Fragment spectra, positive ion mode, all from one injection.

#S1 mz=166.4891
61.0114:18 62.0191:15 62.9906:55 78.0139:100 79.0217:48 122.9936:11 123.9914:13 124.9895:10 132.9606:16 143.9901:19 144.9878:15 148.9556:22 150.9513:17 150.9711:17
No annotation. Observed at 0.5 min.

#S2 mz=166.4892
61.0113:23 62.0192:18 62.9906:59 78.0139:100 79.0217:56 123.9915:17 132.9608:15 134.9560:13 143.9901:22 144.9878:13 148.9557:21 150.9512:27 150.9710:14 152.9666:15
Not annotated. Observed at 0.6 min.

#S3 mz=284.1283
118.0650:8[C8H8N+] 146.0600:17[C9H8NO+] 167.0856:3[C13H11+] 176.0706:3[C10H10NO2+] 178.0863:20[C10H12NO2+] 195.0804:11[C14H11O+ (C3H7NO2 lost)] 207.0804:14[C15H11O+ (C2H7NO2 lost)] 223.0753:18[C15H11O2+ (C2H7NO lost)] 235.0752:34[C16H11O2+ (CH7NO lost)] 252.0778:3 255.1018:12[C16H15O3+ (CH3N lost)] 266.1179:6[C17H16NO2+ (H2O lost)] 267.1017:19[C17H15O3+ (NH3 lost)] 284.1281:100[precursor]
Composition C17H18NO3+; not identified further. Observed at 1.0 min.

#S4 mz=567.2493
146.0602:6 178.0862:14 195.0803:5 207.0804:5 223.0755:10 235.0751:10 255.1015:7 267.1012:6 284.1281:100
Unassigned. Observed at 0.9 min.

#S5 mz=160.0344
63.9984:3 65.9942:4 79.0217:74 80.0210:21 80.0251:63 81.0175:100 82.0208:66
Not annotated. Observed at 0.8 min.

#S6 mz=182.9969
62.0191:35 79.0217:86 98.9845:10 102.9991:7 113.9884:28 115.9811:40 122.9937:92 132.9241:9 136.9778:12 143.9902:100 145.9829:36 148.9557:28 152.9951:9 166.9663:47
Unassigned. Observed at 0.5 min.

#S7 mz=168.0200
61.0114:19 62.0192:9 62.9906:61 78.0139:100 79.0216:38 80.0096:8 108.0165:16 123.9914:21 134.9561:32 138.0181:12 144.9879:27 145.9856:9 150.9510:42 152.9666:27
Not annotated. Observed at 0.7 min.

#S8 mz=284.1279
118.0653:7[C8H8N+] 146.0600:17[C9H8NO+] 167.0856:2[C13H11+] 176.0709:4[C10H10NO2+] 178.0864:20[C10H12NO2+] 179.0860:2[C14H11+] 195.0803:13[C14H11O+ (C3H7NO2 lost)] 207.0805:11[C15H11O+ (C2H7NO2 lost)] 223.0753:20[C15H11O2+ (C2H7NO lost)] 235.0751:20[C16H11O2+ (CH7NO lost)] 239.1065:2[C16H15O2+ (CH3NO lost)] 255.1017:12[C16H15O3+ (CH3N lost)] 267.1018:7[C17H15O3+ (NH3 lost)] 284.1280:100[precursor]
Composition C17H18NO3+; not identified further. Observed at 0.5 min.

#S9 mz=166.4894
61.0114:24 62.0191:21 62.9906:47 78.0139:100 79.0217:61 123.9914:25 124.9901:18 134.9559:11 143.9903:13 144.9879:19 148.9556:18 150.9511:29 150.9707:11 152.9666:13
Unknown. Observed at 0.9 min.

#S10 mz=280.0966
220.0754:5[C15H10NO+ (C2H4O2 lost)] 221.0841:1 232.0752:1[C16H10NO+ (CH4O2 lost)] 233.0842:1 236.0708:3[C15H10NO2+ (C2H4O lost)] 237.0787:5 248.0706:18[C16H10NO2+ (CH4O lost)] 249.0781:3 252.1021:3[C16H14NO2+ (CO lost)] 262.0859:1 263.0941:13 264.0656:4[C16H10NO3+ (CH4 lost)] 265.0732:11 280.0968:100[precursor]
Likely formula C17H13NO3 ([M+H]+, ion C17H14NO3+). Observed at 1.0 min.

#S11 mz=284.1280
118.0650:8[C8H8N+] 146.0600:19[C9H8NO+] 167.0853:2[C13H11+] 176.0709:4[C10H10NO2+] 178.0864:23[C10H12NO2+] 195.0804:9[C14H11O+ (C3H7NO2 lost)] 207.0806:13[C15H11O+ (C2H7NO2 lost)] 223.0752:19[C15H11O2+ (C2H7NO lost)] 235.0752:21[C16H11O2+ (CH7NO lost)] 241.0858:2[C15H13O3+ (C2H5N lost)] 252.0778:2 255.1015:13[C16H15O3+ (CH3N lost)] 267.1014:6[C17H15O3+ (NH3 lost)] 284.1280:100[precursor]
Composition C17H18NO3+; not identified further. Observed at 0.6 min.

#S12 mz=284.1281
118.0652:6[C8H8N+] 146.0600:19[C9H8NO+] 167.0852:3[C13H11+] 176.0712:5[C10H10NO2+] 178.0862:22[C10H12NO2+] 179.0852:3[C14H11+] 195.0803:11[C14H11O+ (C3H7NO2 lost)] 207.0803:12[C15H11O+ (C2H7NO2 lost)] 223.0751:22[C15H11O2+ (C2H7NO lost)] 235.0754:21[C16H11O2+ (CH7NO lost)] 252.0779:3 255.1015:14[C16H15O3+ (CH3N lost)] 267.1023:7[C17H15O3+ (NH3 lost)] 284.1280:100[precursor]
Composition C17H18NO3+; not identified further. Observed at 0.8 min.

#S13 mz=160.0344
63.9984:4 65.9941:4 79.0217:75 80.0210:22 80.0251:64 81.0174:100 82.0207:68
Unassigned. Observed at 0.7 min.

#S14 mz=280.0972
220.0754:6[C15H10NO+ (C2H4O2 lost)] 221.0848:1 232.0757:2[C16H10NO+ (CH4O2 lost)] 236.0712:4[C15H10NO2+ (C2H4O lost)] 237.0785:4 248.0708:19[C16H10NO2+ (CH4O lost)] 249.0788:3 252.1022:5[C16H14NO2+ (CO lost)] 261.0800:1 262.0856:1[C17H12NO2+ (H2O lost)] 263.0940:13 264.0656:5[C16H10NO3+ (CH4 lost)] 265.0734:13 280.0970:100[precursor]
Likely formula C17H13NO3 ([M+H]+, ion C17H14NO3+). Observed at 1.0 min.

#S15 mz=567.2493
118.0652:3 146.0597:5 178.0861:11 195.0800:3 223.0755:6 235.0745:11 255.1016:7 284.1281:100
Not annotated. Observed at 0.6 min.

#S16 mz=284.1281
118.0650:7[C8H8N+] 146.0600:16[C9H8NO+] 167.0854:3[C13H11+] 176.0709:4[C10H10NO2+] 178.0863:22[C10H12NO2+] 195.0804:10[C14H11O+ (C3H7NO2 lost)] 207.0802:10[C15H11O+ (C2H7NO2 lost)] 223.0754:21[C15H11O2+ (C2H7NO lost)] 235.0754:18[C16H11O2+ (CH7NO lost)] 241.0848:2[C15H13O3+ (C2H5N lost)] 252.0775:2 255.1014:16[C16H15O3+ (CH3N lost)] 267.1013:7[C17H15O3+ (NH3 lost)] 284.1280:100[precursor]
Composition C17H18NO3+; not identified further. Observed at 0.7 min.

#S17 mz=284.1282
118.0650:7[C8H8N+] 146.0600:16[C9H8NO+] 167.0853:2[C13H11+] 176.0707:4[C10H10NO2+] 178.0863:22[C10H12NO2+] 195.0802:10[C14H11O+ (C3H7NO2 lost)] 207.0803:9[C15H11O+ (C2H7NO2 lost)] 217.0648:2[C16H9O+ (CH9NO2 lost)] 223.0752:18[C15H11O2+ (C2H7NO lost)] 235.0753:18[C16H11O2+ (CH7NO lost)] 241.0864:2[C15H13O3+ (C2H5N lost)] 255.1012:13[C16H15O3+ (CH3N lost)] 267.1014:7[C17H15O3+ (NH3 lost)] 284.1280:100[precursor]
Composition C17H18NO3+; not identified further. Observed at 0.6 min.

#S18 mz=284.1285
118.0648:6[C8H8N+] 146.0598:14[C9H8NO+] 167.0852:3[C13H11+] 176.0700:4[C10H10NO2+] 178.0861:21[C10H12NO2+] 189.0702:1[C15H9+ (C2H9NO3 lost)] 195.0804:8[C14H11O+ (C3H7NO2 lost)] 207.0799:10[C15H11O+ (C2H7NO2 lost)] 223.0749:15[C15H11O2+ (C2H7NO lost)] 235.0748:20[C16H11O2+ (CH7NO lost)] 241.0854:1[C15H13O3+ (C2H5N lost)] 255.1006:12[C16H15O3+ (CH3N lost)] 267.1010:10[C17H15O3+ (NH3 lost)] 284.1276:100[precursor]
Composition C17H18NO3+; not identified further. Observed at 0.9 min.

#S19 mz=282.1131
71.0030:1 131.9573:1 163.2091:1 194.0966:1[C14H12N+ (C3H4O3 lost)] 204.0803:1[C15H10N+ (C2H6O3 lost)] 211.0988:1 222.0910:21[C15H12NO+ (C2H4O2 lost)] 224.1078:1[C15H14NO+ (C2H2O2 lost)] 239.0937:7 250.0860:18[C16H12NO2+ (CH4O lost)] 251.0936:3 254.1172:6[C16H16NO2+ (CO lost)] 267.0891:9 282.1123:100[precursor]
Composition C17H16NO3+; not identified further. Observed at 0.8 min.

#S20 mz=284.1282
118.0651:7[C8H8N+] 146.0599:17[C9H8NO+] 147.0677:2 167.0854:3[C13H11+] 176.0708:3[C10H10NO2+] 178.0863:19[C10H12NO2+] 179.0849:2[C14H11+] 195.0806:10[C14H11O+ (C3H7NO2 lost)] 207.0804:13[C15H11O+ (C2H7NO2 lost)] 223.0751:19[C15H11O2+ (C2H7NO lost)] 235.0753:17[C16H11O2+ (CH7NO lost)] 255.1017:12[C16H15O3+ (CH3N lost)] 267.1016:5[C17H15O3+ (NH3 lost)] 284.1280:100[precursor]
Composition C17H18NO3+; not identified further. Observed at 0.9 min.

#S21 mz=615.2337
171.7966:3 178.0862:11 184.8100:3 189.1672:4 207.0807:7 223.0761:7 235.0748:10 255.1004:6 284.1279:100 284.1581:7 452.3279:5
No confident match or formula. Observed at 0.6 min.

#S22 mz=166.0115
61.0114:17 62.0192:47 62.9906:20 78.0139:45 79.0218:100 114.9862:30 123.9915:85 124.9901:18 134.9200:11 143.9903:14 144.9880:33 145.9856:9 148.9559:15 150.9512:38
No confident match or formula. Observed at 1.0 min.

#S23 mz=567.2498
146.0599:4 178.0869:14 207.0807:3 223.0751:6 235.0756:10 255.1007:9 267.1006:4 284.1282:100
Not annotated. Observed at 0.7 min.

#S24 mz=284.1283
118.0651:7[C8H8N+] 146.0600:18[C9H8NO+] 167.0856:3[C13H11+] 176.0709:4[C10H10NO2+] 178.0863:22[C10H12NO2+] 195.0805:10[C14H11O+ (C3H7NO2 lost)] 207.0804:11[C15H11O+ (C2H7NO2 lost)] 223.0755:18[C15H11O2+ (C2H7NO lost)] 235.0753:19[C16H11O2+ (CH7NO lost)] 241.0860:2[C15H13O3+ (C2H5N lost)] 252.0770:2 255.1016:14[C16H15O3+ (CH3N lost)] 267.1012:6[C17H15O3+ (NH3 lost)] 284.1281:100[precursor]
Composition C17H18NO3+; not identified further. Observed at 0.7 min.

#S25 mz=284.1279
118.0650:7[C8H8N+] 146.0600:16[C9H8NO+] 167.0858:3[C13H11+] 176.0700:4[C10H10NO2+] 178.0863:22[C10H12NO2+] 179.0849:4[C14H11+] 195.0803:9[C14H11O+ (C3H7NO2 lost)] 207.0800:10[C15H11O+ (C2H7NO2 lost)] 223.0755:18[C15H11O2+ (C2H7NO lost)] 225.7426:3 235.0753:19[C16H11O2+ (CH7NO lost)] 255.1006:11[C16H15O3+ (CH3N lost)] 267.1028:6[C17H15O3+ (NH3 lost)] 284.1281:100[precursor]
Composition C17H18NO3+; not identified further. Observed at 0.4 min.

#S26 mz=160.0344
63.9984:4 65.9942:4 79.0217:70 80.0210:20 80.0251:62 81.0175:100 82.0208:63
No confident match or formula. Observed at 0.7 min.

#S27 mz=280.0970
220.0756:6[C15H10NO+ (C2H4O2 lost)] 221.0827:1 232.0754:1[C16H10NO+ (CH4O2 lost)] 233.0833:2 236.0699:4[C15H10NO2+ (C2H4O lost)] 237.0777:6 238.0859:1[C15H12NO2+ (C2H2O lost)] 248.0705:20[C16H10NO2+ (CH4O lost)] 249.0786:3 252.1019:5[C16H14NO2+ (CO lost)] 263.0937:15 264.0660:5[C16H10NO3+ (CH4 lost)] 265.0730:11 280.0967:100[precursor]
Likely formula C17H13NO3 ([M+H]+, ion C17H14NO3+). Observed at 0.9 min.

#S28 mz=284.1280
115.9585:2 118.0651:5[C8H8N+] 146.0601:17[C9H8NO+] 148.9717:3 176.0696:4[C10H10NO2+] 178.0860:22[C10H12NO2+] 195.0801:9[C14H11O+ (C3H7NO2 lost)] 207.0806:11[C15H11O+ (C2H7NO2 lost)] 223.0755:18[C15H11O2+ (C2H7NO lost)] 235.0753:21[C16H11O2+ (CH7NO lost)] 241.0848:3[C15H13O3+ (C2H5N lost)] 255.1018:14[C16H15O3+ (CH3N lost)] 267.1014:7[C17H15O3+ (NH3 lost)] 284.1281:100[precursor]
Composition C17H18NO3+; not identified further. Observed at 0.5 min.

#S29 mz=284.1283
118.0652:7[C8H8N+] 146.0601:17[C9H8NO+] 167.0857:2[C13H11+] 176.0704:4[C10H10NO2+] 178.0863:20[C10H12NO2+] 195.0805:8[C14H11O+ (C3H7NO2 lost)] 207.0803:9[C15H11O+ (C2H7NO2 lost)] 223.0752:18[C15H11O2+ (C2H7NO lost)] 235.0752:20[C16H11O2+ (CH7NO lost)] 239.1065:2[C16H15O2+ (CH3NO lost)] 252.0776:2 255.1013:11[C16H15O3+ (CH3N lost)] 267.1015:8[C17H15O3+ (NH3 lost)] 284.1280:100[precursor]
Composition C17H18NO3+; not identified further. Observed at 0.9 min.

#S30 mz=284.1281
118.0650:7[C8H8N+] 146.0600:15[C9H8NO+] 167.0855:2[C13H11+] 176.0712:3[C10H10NO2+] 178.0863:22[C10H12NO2+] 195.0805:12[C14H11O+ (C3H7NO2 lost)] 207.0802:11[C15H11O+ (C2H7NO2 lost)] 223.0751:18[C15H11O2+ (C2H7NO lost)] 235.0753:22[C16H11O2+ (CH7NO lost)] 239.1060:2[C16H15O2+ (CH3NO lost)] 241.0854:2[C15H13O3+ (C2H5N lost)] 255.1017:13[C16H15O3+ (CH3N lost)] 267.1012:6[C17H15O3+ (NH3 lost)] 284.1280:100[precursor]
Composition C17H18NO3+; not identified further. Observed at 0.6 min.

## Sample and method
Instrument: LTQ Orbitrap
Preparation in this study: Pure compounds analysed on an LTQ Orbitrap in positive ionisation mode.
Material: pure plant-derived natural compound
Run type: standard
Method: LTQ Orbitrap, positive mode
Project: MSMS-Chooser-[PF021361-STds]
Accession: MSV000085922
